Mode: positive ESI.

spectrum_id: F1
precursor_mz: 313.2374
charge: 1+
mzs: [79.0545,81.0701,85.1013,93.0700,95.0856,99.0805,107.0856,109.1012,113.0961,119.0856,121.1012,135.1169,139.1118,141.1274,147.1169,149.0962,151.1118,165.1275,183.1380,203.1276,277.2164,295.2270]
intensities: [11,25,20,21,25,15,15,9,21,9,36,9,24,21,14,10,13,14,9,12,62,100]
label: ["C6H7+","C6H9+",null,"C7H9+","C7H11+","C6H11O+","C8H11+","C8H13+","C7H13O+","C9H11+","C9H13+","C10H15+","C9H15O+",null,"C11H15+","C10H13O+","C10H15O+","C11H17O+","C11H19O2+",null,"C18H29O2+ (2 H2O lost)","C18H31O3+ (H2O lost)"]
-> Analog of FA 18:2;O; mass difference +15.9949, +O. Ion C18H33O4+, neutral C18H32O4. The link is tentative. RT 8.2 min.

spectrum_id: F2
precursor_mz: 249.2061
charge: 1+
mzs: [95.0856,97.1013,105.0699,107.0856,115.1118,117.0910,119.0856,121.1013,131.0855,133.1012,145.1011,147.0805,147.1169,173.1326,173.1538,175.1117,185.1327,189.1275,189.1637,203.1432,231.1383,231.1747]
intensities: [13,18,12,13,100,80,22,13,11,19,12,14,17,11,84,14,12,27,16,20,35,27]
label: ["C7H11+","C7H13+","C8H9+","C8H11+","C7H15O+","C6H13O2+","C9H11+","C9H13+",null,"C10H13+",null,null,"C11H15+",null,"C10H21O2+ (C3H8O2 lost)",null,null,null,null,null,null,null]
-> C13H29O4+; most likely C13H28O4 as [M+H]+. No structure assigned. Class: Organooxygen compounds. Confidence 0.97. RT 8.3 min.

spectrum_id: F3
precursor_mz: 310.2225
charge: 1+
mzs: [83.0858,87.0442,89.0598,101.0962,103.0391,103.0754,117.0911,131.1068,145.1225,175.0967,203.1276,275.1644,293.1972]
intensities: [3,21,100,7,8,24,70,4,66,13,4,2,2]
label: [null,"C4H7O2+","C4H9O2+","C6H13O+","C4H7O3+","C5H11O2+","C6H13O2+","C7H15O2+","C8H17O2+",null,null,null,null]
-> C14H32NO6+; most likely C14H28O6 as [M+NH4]+. No structure assigned. Confidence 0.95. RT 8.3 min.
Possible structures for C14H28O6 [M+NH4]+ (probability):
0.08 CCCCOCCOCCOCC(=O)OCCOCC (in silico)
0.05 ethyl 2-[2-[2-(2-butoxyethoxy)ethoxy]ethoxy]acetate, CCCCOCCOCCOCCOCC(=O)OCC
0.87 other

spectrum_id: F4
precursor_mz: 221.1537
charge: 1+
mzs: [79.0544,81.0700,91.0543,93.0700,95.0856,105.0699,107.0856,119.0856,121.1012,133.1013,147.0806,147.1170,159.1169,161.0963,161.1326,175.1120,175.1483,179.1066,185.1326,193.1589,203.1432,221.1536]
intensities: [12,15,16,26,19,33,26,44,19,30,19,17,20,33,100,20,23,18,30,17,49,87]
label: ["C6H7+","C6H9+","C7H7+","C7H9+","C7H11+","C8H9+","C8H11+","C9H11+","C9H13+","C10H13+ (C4H8O2 lost)","C10H11O+ (C4H10O lost)","C11H15+ (C3H6O2 lost)","C12H15+ (C2H6O2 lost)","C11H13O+ (C3H8O lost)","C12H17+ (C2H4O2 lost)","C12H15O+ (C2H6O lost)","C13H19+ (CH2O2 lost)",null,"C14H17+ (2 H2O lost)",null,"C14H19O+ (H2O lost)","C14H21O2+ (precursor)"]
-> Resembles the [M+H-H2O]+ spectrum of Walleminone (C=C1CC(O)C(O)C(C)C(=O)CC2C1CC2(C)C, m/z 235.1693); the precursor differs by -CH2. That gives C14H21O2+. The formula is firmer than the structure. RT 8.3 min.

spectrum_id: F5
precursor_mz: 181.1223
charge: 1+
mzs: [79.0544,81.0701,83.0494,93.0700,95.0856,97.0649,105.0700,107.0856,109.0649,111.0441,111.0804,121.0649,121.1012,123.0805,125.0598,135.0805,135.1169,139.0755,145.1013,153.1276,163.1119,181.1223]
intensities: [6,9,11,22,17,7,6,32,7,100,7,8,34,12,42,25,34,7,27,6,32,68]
label: ["C6H7+","C6H9+","C5H7O+ (C6H10O lost)","C7H9+ (C4H8O2 lost)","C7H11+ (C4H6O2 lost)","C6H9O+ (C5H8O lost)","C8H9+ (C3H8O2 lost)","C8H11+ (C3H6O2 lost)","C7H9O+ (C4H8O lost)","C6H7O2+ (C5H10 lost)","C7H11O+ (C4H6O lost)","C8H9O+ (C3H8O lost)","C9H13+ (C2H4O2 lost)","C8H11O+ (C3H6O lost)","C7H9O2+ (C4H8 lost)","C9H11O+ (C2H6O lost)","C10H15+ (CH2O2 lost)","C8H11O2+ (C3H6 lost)","C11H13+ (2 H2O lost)","C10H17O+ (CO lost)","C11H15O+ (H2O lost)","C11H17O2+ (precursor)"]
-> C11H17O2+; most likely C11H16O2 as [M+H]+. No structure assigned. Confidence 0.83. RT 8.3 min.

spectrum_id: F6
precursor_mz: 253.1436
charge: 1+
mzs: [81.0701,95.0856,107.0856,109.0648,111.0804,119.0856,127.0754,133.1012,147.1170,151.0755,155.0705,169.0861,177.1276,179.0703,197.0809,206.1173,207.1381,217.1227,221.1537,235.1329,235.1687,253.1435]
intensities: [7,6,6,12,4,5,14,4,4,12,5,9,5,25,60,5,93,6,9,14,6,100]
label: ["C6H9+","C7H11+","C8H11+","C7H9O+","C7H11O+","C9H11+","C7H11O2+","C10H13+","C11H15+","C9H11O2+","C8H11O3+ (C6H10O lost)","C9H13O3+ (C5H8O lost)","C12H17O+ (C2H4O3 lost)","C10H11O3+ (C4H10O lost)","C10H13O4+ (C4H8 lost)",null,"C13H19O2+ (CH2O2 lost)","C14H17O2+ (2 H2O lost)",null,"C14H19O3+ (H2O lost)",null,"C14H21O4+ (precursor)"]
-> C14H21O4+; most likely C14H20O4 as [M+H]+. No structure assigned. Confidence 0.91. RT 8.3 min.

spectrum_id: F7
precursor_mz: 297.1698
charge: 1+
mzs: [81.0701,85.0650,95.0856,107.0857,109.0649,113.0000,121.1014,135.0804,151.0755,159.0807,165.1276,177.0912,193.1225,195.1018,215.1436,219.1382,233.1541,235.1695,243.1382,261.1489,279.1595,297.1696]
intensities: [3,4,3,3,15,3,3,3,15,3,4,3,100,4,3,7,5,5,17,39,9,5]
label: [null,null,null,null,"C7H9O+",null,null,null,"C9H11O2+",null,null,null,"C12H17O2+","C11H15O3+",null,"C14H19O2+ (C2H6O3 lost)","C15H21O2+ (CH2O2 + H2O lost)","C15H23O2+ (CH2O3 lost)","C16H19O2+ (3 H2O lost)","C16H21O3+ (2 H2O lost)","C16H23O4+ (H2O lost)","C16H25O5+ (precursor)"]
-> C16H25O5+; most likely C16H24O5 as [M+H]+. No structure assigned. Confidence 0.70. RT 8.3 min.

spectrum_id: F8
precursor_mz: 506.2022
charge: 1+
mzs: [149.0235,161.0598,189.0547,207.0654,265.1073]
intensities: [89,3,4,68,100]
label: ["C8H5O3+",null,"C11H9O3+","C11H11O4+","C14H17O5+"]
-> C25H32NO10+; most likely C25H28O10 as [M+NH4]+. No structure assigned. Class: Carboxylic acids and derivatives. Confidence 0.96. RT 8.4 min.
Possible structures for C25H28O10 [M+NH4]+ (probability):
0.06 CC(O)COC(=O)c1ccc(C(=O)OCC(C)OC(=O)c2ccc(C(=O)OCC(C)O)cc2)cc1
0.04 CC(O)COC(=O)c1ccccc1C(=O)OCC(C)OC(=O)c1ccccc1C(=O)OCC(C)O (in silico)
0.90 other

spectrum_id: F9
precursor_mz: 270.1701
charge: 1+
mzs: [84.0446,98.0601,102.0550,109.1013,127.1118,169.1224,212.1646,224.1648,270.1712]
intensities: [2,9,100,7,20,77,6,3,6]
label: [null,"C5H8NO+","C4H8NO2+","C8H13+","C8H15O+","C10H17O2+","C12H22NO2+ (C2H2O2 lost)",null,"C14H24NO4+ (precursor)"]
-> C14H24NO4+; most likely C14H23NO4 as [M+H]+. No structure assigned. Class: Carboxylic acids and derivatives. Confidence 0.91. RT 8.4 min.

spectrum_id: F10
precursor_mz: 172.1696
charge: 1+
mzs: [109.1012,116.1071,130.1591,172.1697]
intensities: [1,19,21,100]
label: ["C8H13+ (C2H9NO lost)","C6H14NO+ (C4H8 lost)","C8H20N+ (C2H2O lost)","C10H22NO+ (precursor)"]
-> C10H22NO+; most likely C10H21NO as [M+H]+. No structure assigned. Class: Carboxylic acids and derivatives. Confidence 0.98. RT 8.5 min.
Possible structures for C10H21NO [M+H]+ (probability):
0.17 N,N-Dibutylacetamide, CCCCN(CCCC)C(C)=O
0.83 other

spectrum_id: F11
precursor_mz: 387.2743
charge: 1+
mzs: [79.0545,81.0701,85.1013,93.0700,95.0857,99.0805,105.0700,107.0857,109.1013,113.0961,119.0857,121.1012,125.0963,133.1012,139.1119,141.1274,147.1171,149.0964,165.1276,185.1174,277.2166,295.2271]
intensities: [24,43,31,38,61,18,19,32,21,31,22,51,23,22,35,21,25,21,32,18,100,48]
label: ["C6H7+","C6H9+","C6H13+","C7H9+","C7H11+","C6H11O+","C8H9+","C8H11+","C8H13+","C7H13O+","C9H11+","C9H13+","C8H13O+","C10H13+","C9H15O+","C9H17O+","C11H15+","C10H13O+","C11H17O+","C10H17O3+","C18H29O2+","C18H31O3+ (C3H8O3 lost)"]
-> Composition C21H39O6+; not identified further. Confidence 0.97. RT 8.5 min.

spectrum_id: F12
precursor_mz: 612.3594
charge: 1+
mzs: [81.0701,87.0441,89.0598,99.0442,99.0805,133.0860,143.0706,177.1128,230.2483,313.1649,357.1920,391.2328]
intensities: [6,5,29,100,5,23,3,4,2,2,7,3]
label: ["C6H9+","C4H7O2+","C4H9O2+","C5H7O2+","C6H11O+","C6H13O3+",null,null,null,null,null,null]
-> C28H54NO13+; most likely C28H50O13 as [M+NH4]+. No structure assigned. Class: Carboxylic acids and derivatives. Confidence 0.99. RT 8.5 min.

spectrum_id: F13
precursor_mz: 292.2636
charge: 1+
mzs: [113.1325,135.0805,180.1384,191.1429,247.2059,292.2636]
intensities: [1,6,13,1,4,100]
label: ["C8H17+","C9H11O+","C11H18NO+","C13H19O+","C17H27O+ (C2H7N lost)","C19H34NO+ (precursor)"]
-> C19H34NO+; most likely C19H33NO as [M+H]+. No structure assigned. Class: Benzene and substituted derivatives. Confidence 0.98. RT 8.5 min.

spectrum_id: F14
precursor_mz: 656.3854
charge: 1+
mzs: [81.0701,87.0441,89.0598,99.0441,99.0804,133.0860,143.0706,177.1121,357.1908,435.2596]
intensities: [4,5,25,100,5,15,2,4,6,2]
label: ["C6H9+","C4H7O2+","C4H9O2+","C5H7O2+","C6H11O+","C6H13O3+",null,"C8H17O4+","C18H29O7+",null]
-> C30H58NO14+; most likely C30H54O14 as [M+NH4]+. No structure assigned. Class: Carboxylic acids and derivatives. Confidence 0.98. RT 8.6 min.

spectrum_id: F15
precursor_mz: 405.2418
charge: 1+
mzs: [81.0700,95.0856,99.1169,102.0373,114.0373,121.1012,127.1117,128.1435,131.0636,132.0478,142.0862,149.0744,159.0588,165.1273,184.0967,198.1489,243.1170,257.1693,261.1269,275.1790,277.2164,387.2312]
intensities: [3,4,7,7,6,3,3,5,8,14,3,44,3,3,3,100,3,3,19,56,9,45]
label: [null,null,"C7H15+","C4H8NS+","C5H8NS+",null,null,"C8H18N+","C5H11N2S+","C5H10NOS+",null,"C5H13N2OS+",null,null,null,"C11H20NO2+",null,null,"C11H21N2O3S+","C13H27N2O2S+","C18H29O2+","C19H35N2O4S+ (H2O lost)"]
-> C19H37N2O5S+; most likely C19H36N2O5S as [M+H]+. No structure assigned. Class: Fatty Acyls. Confidence 1.00. RT 8.6 min.
Possible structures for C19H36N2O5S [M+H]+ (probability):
0.05 CCCC(CCC)C(=O)SCCNC(=O)CCNC(=O)C(O)C(C)(C)CO (in silico)
0.04 CCCCCCCC(=O)N(CCC(=O)NCCS)C(=O)C(O)C(C)(C)CO
0.03 CCCCCCCC(=O)SCCNC(=O)CCNC(=O)C(O)C(C)(C)CO (in silico)
0.88 other

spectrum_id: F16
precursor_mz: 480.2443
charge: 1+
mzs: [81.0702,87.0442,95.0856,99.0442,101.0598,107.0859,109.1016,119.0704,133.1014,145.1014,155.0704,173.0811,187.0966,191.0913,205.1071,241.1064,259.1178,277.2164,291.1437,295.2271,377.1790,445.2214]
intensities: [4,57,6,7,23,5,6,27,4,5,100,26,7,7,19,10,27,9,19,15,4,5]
label: ["C6H9+","C4H7O2+","C7H11+","C5H7O2+","C5H9O2+","C8H11+","C8H13+","C5H11O3+","C10H13+","C11H13+","C8H11O3+","C8H13O4+","C9H15O4+","C8H15O5+","C9H17O5+","C12H17O5+","C12H19O6+","C18H29O2+","C13H23O7+","C18H31O3+",null,null]
-> C21H38NO11+; most likely C21H34O11 as [M+NH4]+. No structure assigned. Class: Carboxylic acids and derivatives. Confidence 0.96. RT 8.7 min.
Possible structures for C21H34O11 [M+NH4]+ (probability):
0.18 COC(=O)CC(C)OC(=O)CC(C)OC(=O)CC(C)OC(=O)CC(C)OC(=O)CC(C)O (in silico)
0.82 other

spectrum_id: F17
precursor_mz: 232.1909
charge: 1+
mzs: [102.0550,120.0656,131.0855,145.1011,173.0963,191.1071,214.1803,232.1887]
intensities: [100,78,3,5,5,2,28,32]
label: ["C4H8NO2+","C4H10NO3+",null,null,null,null,"C12H24NO2+ (H2O lost)","C12H26NO3+ (precursor)"]
-> C12H26NO3+; most likely C12H25NO3 as [M+H]+. No structure assigned. Class: Carboxylic acids and derivatives. Confidence 0.96. RT 8.7 min.

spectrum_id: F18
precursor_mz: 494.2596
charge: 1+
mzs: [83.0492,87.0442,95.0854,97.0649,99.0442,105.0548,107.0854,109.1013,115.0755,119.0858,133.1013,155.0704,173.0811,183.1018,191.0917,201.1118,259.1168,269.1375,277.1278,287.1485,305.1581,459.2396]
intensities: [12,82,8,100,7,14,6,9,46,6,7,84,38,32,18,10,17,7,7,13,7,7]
label: ["C5H7O+","C4H7O2+","C7H11+","C6H9O+","C5H7O2+","C4H9O3+","C8H11+","C8H13+","C6H11O2+","C9H11+","C10H13+","C8H11O3+","C8H13O4+","C10H15O3+","C8H15O5+","C10H17O4+",null,null,"C12H21O7+","C14H23O6+",null,null]
-> C22H40NO11+; most likely C22H36O11 as [M+NH4]+. No structure assigned. Class: Carboxylic acids and derivatives. Confidence 1.00. RT 8.7 min.

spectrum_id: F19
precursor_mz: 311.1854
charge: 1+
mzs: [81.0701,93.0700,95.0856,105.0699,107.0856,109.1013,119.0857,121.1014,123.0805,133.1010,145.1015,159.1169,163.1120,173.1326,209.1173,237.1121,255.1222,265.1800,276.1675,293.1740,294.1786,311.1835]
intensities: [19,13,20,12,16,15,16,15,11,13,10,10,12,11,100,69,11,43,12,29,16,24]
label: ["C6H9+","C7H9+","C7H11+","C8H9+","C8H11+","C8H13+","C9H11+","C9H13+","C8H11O+","C10H13+","C11H13+","C12H15+","C11H15O+","C13H17+","C12H17O3+","C13H17O4+ (C4H10O lost)","C13H19O5+ (C4H8 lost)","C16H25O3+ (CH2O2 lost)",null,"C17H25O4+ (H2O lost)",null,"C17H27O5+ (precursor)"]
-> Composition C17H27O5+; not identified further. Confidence 0.99. RT 8.7 min.

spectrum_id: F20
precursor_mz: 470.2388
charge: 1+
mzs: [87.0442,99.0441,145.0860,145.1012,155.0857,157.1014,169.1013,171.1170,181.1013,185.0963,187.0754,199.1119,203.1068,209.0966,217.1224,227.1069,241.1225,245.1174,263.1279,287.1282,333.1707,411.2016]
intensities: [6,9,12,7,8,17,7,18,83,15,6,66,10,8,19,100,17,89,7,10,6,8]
label: ["C4H7O2+","C5H7O2+","C7H13O3+","C11H13+","C12H11+","C12H13+","C13H13+","C13H15+","C14H13+","C13H13O+","C12H11O2+","C14H15O+","C13H15O2+","C15H13O+","C14H17O2+","C15H15O2+","C16H17O2+","C15H17O3+","C15H19O4+",null,"C19H25O5+","C21H31O8+ (C2H5NO lost)"]
-> Composition C23H36NO9+; not identified further. Class: Prenol lipids. Confidence 1.00. RT 8.7 min.

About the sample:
Source given for the study: environmental samples
Instrument: Q Exactive
Study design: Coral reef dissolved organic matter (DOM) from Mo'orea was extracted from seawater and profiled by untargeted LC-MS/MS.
Material: seawater DOM (PPL extract)
Setting: coral reef, Mo'orea
Method: Q Exactive LC-MS/MS, PPL extract
Study: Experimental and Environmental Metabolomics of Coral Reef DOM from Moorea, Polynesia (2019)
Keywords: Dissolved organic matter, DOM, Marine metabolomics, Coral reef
